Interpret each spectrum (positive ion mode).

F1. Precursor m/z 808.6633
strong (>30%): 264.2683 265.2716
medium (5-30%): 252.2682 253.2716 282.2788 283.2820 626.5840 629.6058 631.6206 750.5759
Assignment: HexCer 18:1;O2/24:2, C48H89NO8, [M+H]+; hexosylceramide by its class-specific fragments. RT 3602 s.
Peaks: m/z 252.2682 C17H34N+; m/z 264.2683 C18H34N+; m/z 282.2788 C18H36NO+; m/z 629.6058 C39H81O5+

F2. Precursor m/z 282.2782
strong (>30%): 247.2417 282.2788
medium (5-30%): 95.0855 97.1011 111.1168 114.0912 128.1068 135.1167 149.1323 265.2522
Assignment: The ion is C18H36NO+. RT 3619 s.
Peaks: m/z 95.0855 C7H11+; m/z 97.1011 C7H13+; m/z 111.1168 C8H15+; m/z 114.0912 C6H12NO+; m/z 128.1068 C7H14NO+; m/z 135.1167 C10H15+; m/z 149.1323 C11H17+; m/z 247.2417 C18H31+ loss of H2O + NH3; m/z 265.2522 C18H33O+ loss of NH3; m/z 282.2788 precursor

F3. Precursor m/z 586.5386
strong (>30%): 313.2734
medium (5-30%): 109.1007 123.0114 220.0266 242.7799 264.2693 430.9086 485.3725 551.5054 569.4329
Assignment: Head-group and chain ions give diacylglycerol: DG 16:0_16:0, C35H68O5, [M+NH4]+. RT 3638 s.
Peaks: m/z 109.1007 C8H13+; m/z 264.2693 C18H34N+; m/z 313.2734 C19H37O3+; m/z 551.5054 C35H67O4+ loss of H2O + NH3

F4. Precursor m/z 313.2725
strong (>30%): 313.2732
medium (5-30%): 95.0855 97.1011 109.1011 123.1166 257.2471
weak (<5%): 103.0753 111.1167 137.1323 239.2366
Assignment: The ion is C19H37O3+. Class: Glycerolipids. RT 3640 s.
Peaks: m/z 95.0855 C7H11+; m/z 97.1011 C7H13+; m/z 103.0753 C5H11O2+; m/z 109.1011 C8H13+; m/z 111.1167 C8H15+; m/z 123.1166 C9H15+; m/z 137.1323 C10H17+; m/z 239.2366 C16H31O+ loss of C3H6O2; m/z 257.2471 C16H33O2+ loss of C3H4O; m/z 313.2732 precursor

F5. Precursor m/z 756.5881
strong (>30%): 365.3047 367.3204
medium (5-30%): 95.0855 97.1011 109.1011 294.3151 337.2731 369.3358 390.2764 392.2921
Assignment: The ion is C43H83NO7P+. RT 3650 s.
Peaks: m/z 95.0855 C7H11+; m/z 97.1011 C7H13+; m/z 109.1011 C8H13+; m/z 294.3151 C20H40N+; m/z 337.2731 C21H37O3+; m/z 365.3047 C23H41O3+; m/z 367.3204 C23H43O3+; m/z 369.3358 C23H45O3+; m/z 390.2764 C20H41NO4P+; m/z 392.2921 C20H43NO4P+

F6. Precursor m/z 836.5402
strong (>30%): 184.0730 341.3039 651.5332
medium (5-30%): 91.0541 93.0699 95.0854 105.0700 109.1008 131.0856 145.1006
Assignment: [M+H]+ of PS 40:6, C46H78NO10P (rule-based lipid annotation). RT 3658 s.
Peaks: m/z 91.0541 C7H7+; m/z 93.0699 C7H9+; m/z 95.0854 C7H11+; m/z 105.0700 C8H9+; m/z 109.1008 C8H13+; m/z 131.0856 C10H11+; m/z 145.1006 C11H13+; m/z 341.3039 C21H41O3+

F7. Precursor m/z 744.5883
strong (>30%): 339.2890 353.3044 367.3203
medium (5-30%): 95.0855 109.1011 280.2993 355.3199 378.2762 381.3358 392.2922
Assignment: Likely formula C42H82NO7P ([M+H]+, ion C42H83NO7P+). Class: Glycerophospholipids. RT 3676 s.
Peaks: m/z 95.0855 C7H11+; m/z 109.1011 C8H13+; m/z 280.2993 C19H38N+; m/z 339.2890 C21H39O3+; m/z 353.3044 C22H41O3+; m/z 355.3199 C22H43O3+; m/z 367.3203 C23H43O3+; m/z 378.2762 C19H41NO4P+; m/z 381.3358 C24H45O3+; m/z 392.2922 C20H43NO4P+

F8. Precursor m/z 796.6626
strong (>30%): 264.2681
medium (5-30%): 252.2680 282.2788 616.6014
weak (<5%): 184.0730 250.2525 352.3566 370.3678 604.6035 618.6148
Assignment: Level 3: HexCer 18:1;O2/23:1 | C47H89NO8 | [M+H]+. RT 3713 s.
Peaks: m/z 252.2680 C17H34N+; m/z 264.2681 C18H34N+; m/z 282.2788 C18H36NO+; m/z 616.6014 C41H78NO2+

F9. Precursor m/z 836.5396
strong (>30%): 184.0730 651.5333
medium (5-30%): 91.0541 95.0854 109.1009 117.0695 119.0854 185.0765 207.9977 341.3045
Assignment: PS 40:6, C46H78NO10P, [M+H]+; phosphatidylserine by its class-specific fragments. RT 3717 s.
Peaks: m/z 91.0541 C7H7+; m/z 95.0854 C7H11+; m/z 109.1009 C8H13+; m/z 117.0695 C9H9+; m/z 119.0854 C9H11+; m/z 341.3045 C21H41O3+

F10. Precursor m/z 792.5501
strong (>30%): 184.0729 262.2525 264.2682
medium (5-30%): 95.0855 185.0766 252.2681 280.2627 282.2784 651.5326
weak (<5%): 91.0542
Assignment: The ion is C45H79NO8P+. Class: Glycerophospholipids. RT 3723 s.
Peaks: m/z 91.0542 C7H7+; m/z 95.0855 C7H11+; m/z 184.0729 C5H15NO4P+; m/z 252.2681 C17H34N+; m/z 262.2525 C18H32N+; m/z 264.2682 C18H34N+; m/z 280.2627 C18H34NO+; m/z 282.2784 C18H36NO+

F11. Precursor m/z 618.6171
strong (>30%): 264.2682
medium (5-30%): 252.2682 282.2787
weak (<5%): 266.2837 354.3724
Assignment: Head-group and chain ions give ceramide: Cer 18:1;O2/23:0, C41H81NO3, [M+H-H2O]+. RT 3737 s.
Peaks: m/z 252.2682 C17H34N+; m/z 264.2682 C18H34N+; m/z 282.2787 C18H36NO+

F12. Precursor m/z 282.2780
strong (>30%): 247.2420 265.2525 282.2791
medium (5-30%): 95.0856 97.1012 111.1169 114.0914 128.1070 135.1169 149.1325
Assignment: The ion is C18H36NO+. RT 3740 s.
Peaks: m/z 95.0856 C7H11+; m/z 97.1012 C7H13+; m/z 111.1169 C8H15+; m/z 114.0914 C6H12NO+; m/z 128.1070 C7H14NO+; m/z 135.1169 C10H15+; m/z 149.1325 C11H17+; m/z 247.2420 C18H31+ loss of H2O + NH3; m/z 265.2525 C18H33O+ loss of NH3; m/z 282.2791 precursor

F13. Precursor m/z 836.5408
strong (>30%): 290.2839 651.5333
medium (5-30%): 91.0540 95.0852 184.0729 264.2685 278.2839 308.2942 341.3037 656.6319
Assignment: phosphatidylserine; PS 40:6; C46H78NO10P; [M+H]+. RT 3784 s.
Peaks: m/z 91.0540 C7H7+; m/z 95.0852 C7H11+; m/z 264.2685 C18H34N+; m/z 278.2839 C19H36N+; m/z 290.2839 C20H36N+; m/z 308.2942 C20H38NO+; m/z 341.3037 C21H41O3+

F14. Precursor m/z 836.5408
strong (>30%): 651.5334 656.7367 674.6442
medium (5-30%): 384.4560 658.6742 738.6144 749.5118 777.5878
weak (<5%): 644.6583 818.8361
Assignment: Fragments are those of a phosphatidylserine. Mass fits PS 40:6, C46H78NO10P, as [M+H]+. RT 3785 s.
Peaks: m/z 749.5118 C43H74O8P+ loss of C3H5NO2

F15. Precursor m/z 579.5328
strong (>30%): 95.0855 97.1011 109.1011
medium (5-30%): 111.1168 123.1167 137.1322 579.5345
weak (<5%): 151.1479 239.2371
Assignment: The ion is C37H71O4+. Class: Glycerolipids. RT 3790 s.
Peaks: m/z 95.0855 C7H11+; m/z 97.1011 C7H13+; m/z 109.1011 C8H13+; m/z 111.1168 C8H15+; m/z 123.1167 C9H15+; m/z 137.1322 C10H17+; m/z 579.5345 precursor

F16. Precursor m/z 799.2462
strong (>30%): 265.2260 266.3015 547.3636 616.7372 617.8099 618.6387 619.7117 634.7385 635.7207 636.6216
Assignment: Unassigned. RT 3814 s.

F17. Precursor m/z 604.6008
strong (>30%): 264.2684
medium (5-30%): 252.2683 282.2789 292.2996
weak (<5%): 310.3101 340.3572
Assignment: Fragments are those of a ceramide. Mass fits Cer 18:1;O2/22:0, C40H79NO3, as [M+H-H2O]+. RT 3823 s.
Peaks: m/z 252.2683 C17H34N+; m/z 264.2684 C18H34N+; m/z 282.2789 C18H36NO+; m/z 292.2996 C20H38N+

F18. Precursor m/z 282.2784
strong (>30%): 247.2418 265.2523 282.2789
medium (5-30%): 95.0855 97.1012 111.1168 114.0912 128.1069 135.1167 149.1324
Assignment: The ion is C18H36NO+. Class: Fatty Acyls. RT 3863 s.
Peaks: m/z 95.0855 C7H11+; m/z 97.1012 C7H13+; m/z 111.1168 C8H15+; m/z 114.0912 C6H12NO+; m/z 128.1069 C7H14NO+; m/z 135.1167 C10H15+; m/z 149.1324 C11H17+; m/z 247.2418 C18H31+ loss of H2O + NH3; m/z 265.2523 C18H33O+ loss of NH3; m/z 282.2789 precursor

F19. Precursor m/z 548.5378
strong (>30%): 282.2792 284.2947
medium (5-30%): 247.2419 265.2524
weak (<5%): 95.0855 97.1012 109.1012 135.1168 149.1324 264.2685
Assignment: The ion is C36H70NO2+. Class: Fatty Acyls. RT 3868 s.
Peaks: m/z 247.2419 C18H31+; m/z 265.2524 C18H33O+; m/z 282.2792 C18H36NO+; m/z 284.2947 C18H38NO+

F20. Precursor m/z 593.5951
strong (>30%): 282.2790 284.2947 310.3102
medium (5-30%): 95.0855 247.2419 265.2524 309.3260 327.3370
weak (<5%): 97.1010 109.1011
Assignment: Likely formula C38H76N2O2 ([M+H]+, ion C38H77N2O2+). RT 3870 s.
Peaks: m/z 95.0855 C7H11+; m/z 97.1010 C7H13+; m/z 109.1011 C8H13+; m/z 247.2419 C18H31+; m/z 265.2524 C18H33O+; m/z 282.2790 C18H36NO+; m/z 284.2947 C18H38NO+; m/z 309.3260 C20H41N2+; m/z 310.3102 C20H40NO+; m/z 327.3370 C20H43N2O+
Ranked candidates for C38H76N2O2 [M+H]+: 0.38 N-[1-(octadecanoylamino)ethyl]octadecanamide, CCCCCCCCCCCCCCCCCC(=O)NC(C)NC(=O)CCCCCCCCCCCCCCCCC; 0.62 other

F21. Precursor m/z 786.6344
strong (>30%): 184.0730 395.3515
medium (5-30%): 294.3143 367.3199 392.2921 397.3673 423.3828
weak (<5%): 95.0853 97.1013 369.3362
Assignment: The ion is C45H89NO7P+. Class: Glycerophospholipids. RT 3874 s.
Peaks: m/z 95.0853 C7H11+; m/z 97.1013 C7H13+; m/z 184.0730 C5H15NO4P+; m/z 294.3143 C20H40N+; m/z 367.3199 C23H43O3+; m/z 369.3362 C23H45O3+; m/z 392.2921 C20H43NO4P+; m/z 395.3515 C25H47O3+; m/z 397.3673 C25H49O3+; m/z 423.3828 C27H51O3+

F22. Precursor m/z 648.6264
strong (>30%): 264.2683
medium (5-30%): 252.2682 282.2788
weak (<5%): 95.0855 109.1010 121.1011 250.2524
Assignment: Lipid: Cer 18:1;O2/24:1 (C42H81NO3, [M+H]+). RT 3882 s.
Peaks: m/z 95.0855 C7H11+; m/z 250.2524 C17H32N+; m/z 252.2682 C17H34N+; m/z 264.2683 C18H34N+; m/z 282.2788 C18H36NO+

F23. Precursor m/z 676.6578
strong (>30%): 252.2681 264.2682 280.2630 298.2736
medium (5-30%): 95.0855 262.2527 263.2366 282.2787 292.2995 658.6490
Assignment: Cer 18:1;O2/26:1, C44H85NO3, [M+H]+; ceramide by its class-specific fragments. RT 3883 s.
Peaks: m/z 95.0855 C7H11+; m/z 252.2681 C17H34N+; m/z 262.2527 C18H32N+; m/z 263.2366 C18H31O+; m/z 264.2682 C18H34N+; m/z 280.2630 C18H34NO+; m/z 282.2787 C18H36NO+; m/z 292.2995 C20H38N+; m/z 298.2736 C18H36NO2+; m/z 658.6490 C44H84NO2+ loss of H2O

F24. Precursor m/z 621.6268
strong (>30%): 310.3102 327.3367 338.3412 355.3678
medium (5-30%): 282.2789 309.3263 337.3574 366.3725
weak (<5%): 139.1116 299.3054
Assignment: Likely formula C40H80N2O2 ([M+H]+, ion C40H81N2O2+). RT 3887 s.
Peaks: m/z 282.2789 C18H36NO+; m/z 309.3263 C20H41N2+; m/z 310.3102 C20H40NO+; m/z 327.3367 C20H43N2O+; m/z 337.3574 C22H45N2+; m/z 338.3412 C22H44NO+; m/z 355.3678 C22H47N2O+; m/z 366.3725 C24H48NO+
Ranked candidates for C40H80N2O2 [M+H]+: 0.21 CCCCCCCCCCCCCCCCCCCC(=O)NCCNC(=O)CCCCCCCCCCCCCCCCC (in silico); 0.79 other

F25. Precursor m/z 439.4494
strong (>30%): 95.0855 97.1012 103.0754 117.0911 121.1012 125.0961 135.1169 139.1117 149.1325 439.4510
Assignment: The ion is C29H59O2+. RT 3890 s.
Peaks: m/z 95.0855 C7H11+; m/z 97.1012 C7H13+; m/z 103.0754 C5H11O2+; m/z 117.0911 C6H13O2+; m/z 121.1012 C9H13+; m/z 125.0961 C8H13O+; m/z 135.1169 C10H15+; m/z 139.1117 C9H15O+; m/z 149.1325 C11H17+; m/z 439.4510 precursor

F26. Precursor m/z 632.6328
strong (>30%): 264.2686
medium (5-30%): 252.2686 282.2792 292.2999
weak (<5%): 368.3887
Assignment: Fragments are those of a ceramide. Mass fits Cer 18:1;O2/24:0, C42H83NO3, as [M+H-H2O]+. RT 3933 s.
Peaks: m/z 252.2686 C17H34N+; m/z 264.2686 C18H34N+; m/z 282.2792 C18H36NO+; m/z 292.2999 C20H38N+

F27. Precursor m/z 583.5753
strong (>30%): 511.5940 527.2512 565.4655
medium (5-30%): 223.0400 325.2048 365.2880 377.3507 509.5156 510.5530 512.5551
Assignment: Not annotated. RT 3957 s.

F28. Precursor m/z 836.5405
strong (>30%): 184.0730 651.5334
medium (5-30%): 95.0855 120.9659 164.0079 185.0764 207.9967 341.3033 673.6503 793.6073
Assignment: [M+H]+ of PS 40:6, C46H78NO10P (rule-based lipid annotation). RT 3972 s.
Peaks: m/z 95.0855 C7H11+; m/z 341.3033 C21H41O3+

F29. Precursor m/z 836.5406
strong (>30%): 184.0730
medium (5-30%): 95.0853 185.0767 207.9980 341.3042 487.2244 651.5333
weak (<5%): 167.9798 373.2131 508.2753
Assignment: Likely formula C46H78NO10P ([M+H]+, ion C46H79NO10P+). Class: Glycerophospholipids. RT 4107 s.
Peaks: m/z 95.0853 C7H11+; m/z 184.0730 C5H15NO4P+; m/z 341.3042 C21H41O3+; m/z 373.2131 C19H34O5P+

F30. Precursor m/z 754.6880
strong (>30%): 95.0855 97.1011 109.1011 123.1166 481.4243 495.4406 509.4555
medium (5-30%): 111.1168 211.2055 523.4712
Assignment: Level 3: TG 43:0 | C46H88O6 | [M+NH4]+. RT 4136 s.
Peaks: m/z 95.0855 C7H11+; m/z 97.1011 C7H13+; m/z 109.1011 C8H13+; m/z 111.1168 C8H15+; m/z 123.1166 C9H15+; m/z 211.2055 C14H27O+; m/z 481.4243 C30H57O4+; m/z 495.4406 C31H59O4+; m/z 509.4555 C32H61O4+; m/z 523.4712 C33H63O4+

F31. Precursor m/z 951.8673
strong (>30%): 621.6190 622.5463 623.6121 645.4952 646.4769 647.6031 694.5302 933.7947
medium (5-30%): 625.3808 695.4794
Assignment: Not annotated. RT 4158 s.

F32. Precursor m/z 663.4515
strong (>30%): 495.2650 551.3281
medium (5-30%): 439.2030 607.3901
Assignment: Tris(2,4-di-tert-butylphenyl)phosphate, C42H63O4P, [M+H]+, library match (level 2). SMILES CC(C)(C)c1ccc(OP(=O)(Oc2ccc(C(C)(C)C)cc2C(C)(C)C)Oc2ccc(C(C)(C)C)cc2C(C)(C)C)c(C(C)(C)C)c1. RT 4158 s.
Peaks: m/z 439.2030 C26H32O4P+; m/z 495.2650 C30H40O4P+; m/z 551.3281 C34H48O4P+; m/z 607.3901 C38H56O4P+ loss of C4H8

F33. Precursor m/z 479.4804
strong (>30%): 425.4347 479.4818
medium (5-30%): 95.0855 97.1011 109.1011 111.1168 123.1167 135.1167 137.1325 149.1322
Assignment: Ion formula probably C32H63O2+. RT 4202 s.
Peaks: m/z 95.0855 C7H11+; m/z 97.1011 C7H13+; m/z 109.1011 C8H13+; m/z 111.1168 C8H15+; m/z 123.1167 C9H15+; m/z 135.1167 C10H15+; m/z 137.1325 C10H17+; m/z 149.1322 C11H17+; m/z 425.4347 C28H57O2+ loss of C4H6; m/z 479.4818 precursor

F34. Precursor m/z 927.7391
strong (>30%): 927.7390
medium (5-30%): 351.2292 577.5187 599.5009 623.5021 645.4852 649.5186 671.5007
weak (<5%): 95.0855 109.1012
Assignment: Ion formula probably C59H100NaO6+. RT 4217 s.
Peaks: m/z 95.0855 C7H11+; m/z 109.1012 C8H13+; m/z 351.2292 C22H32NaO2+; m/z 671.5007 C43H68NaO4+; m/z 927.7390 precursor

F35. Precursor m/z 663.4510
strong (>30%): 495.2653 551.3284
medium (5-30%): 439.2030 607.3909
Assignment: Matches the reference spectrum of Tris(2,4-di-tert-butylphenyl)phosphate. Formula C42H63O4P, ion [M+H]+, structure CC(C)(C)c1ccc(OP(=O)(Oc2ccc(C(C)(C)C)cc2C(C)(C)C)Oc2ccc(C(C)(C)C)cc2C(C)(C)C)c(C(C)(C)C)c1. (Organic acids and derivatives / Organic phosphoric acids and derivatives). RT 4224 s.
Peaks: m/z 439.2030 C26H32O4P+; m/z 495.2653 C30H40O4P+; m/z 551.3284 C34H48O4P+; m/z 607.3909 C38H56O4P+ loss of C4H8

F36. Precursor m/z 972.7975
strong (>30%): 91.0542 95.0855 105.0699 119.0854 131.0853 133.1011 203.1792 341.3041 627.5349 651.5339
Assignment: [M+NH4]+ of TG 60:10, C63H102O6 (rule-based lipid annotation). RT 4230 s.
Peaks: m/z 91.0542 C7H7+; m/z 95.0855 C7H11+; m/z 105.0699 C8H9+; m/z 119.0854 C9H11+; m/z 131.0853 C10H11+; m/z 133.1011 C10H13+; m/z 203.1792 C15H23+; m/z 341.3041 C21H41O3+; m/z 627.5349 C41H71O4+; m/z 651.5339 C43H71O4+

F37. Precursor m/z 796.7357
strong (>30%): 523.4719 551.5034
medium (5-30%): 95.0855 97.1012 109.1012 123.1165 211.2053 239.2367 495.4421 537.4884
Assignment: triacylglycerol; TG 46:0; C49H94O6; [M+NH4]+. RT 4240 s.
Peaks: m/z 95.0855 C7H11+; m/z 97.1012 C7H13+; m/z 109.1012 C8H13+; m/z 123.1165 C9H15+; m/z 211.2053 C14H27O+; m/z 239.2367 C16H31O+; m/z 495.4421 C31H59O4+; m/z 523.4719 C33H63O4+; m/z 537.4884 C34H65O4+; m/z 551.5034 C35H67O4+

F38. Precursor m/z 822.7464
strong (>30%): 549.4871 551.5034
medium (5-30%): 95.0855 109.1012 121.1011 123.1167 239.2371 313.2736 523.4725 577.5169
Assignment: Likely formula C51H96O6 ([M+NH4]+, ion C51H100NO6+). Class: Glycerolipids. RT 4253 s.
Peaks: m/z 95.0855 C7H11+; m/z 109.1012 C8H13+; m/z 121.1011 C9H13+; m/z 123.1167 C9H15+; m/z 239.2371 C16H31O+; m/z 313.2736 C19H37O3+; m/z 523.4725 C33H63O4+; m/z 549.4871 C35H65O4+; m/z 551.5034 C35H67O4+; m/z 577.5169 C37H69O4+

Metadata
Organism or sample type: Mus musculus
MS platform: LTQ Orbitrap Velos
Study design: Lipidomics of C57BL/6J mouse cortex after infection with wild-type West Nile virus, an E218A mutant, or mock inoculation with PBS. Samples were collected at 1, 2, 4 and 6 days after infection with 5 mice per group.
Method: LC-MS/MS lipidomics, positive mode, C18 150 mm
Time: 1 days
Extract: MPLEx chloroform/methanol, lipid phase
Treatment: wild-type West Nile virus
Strain: C57BL/6J
Material: brain cortex
Title: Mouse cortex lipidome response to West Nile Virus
Tags: omics, lipidomics, WNV
MassIVE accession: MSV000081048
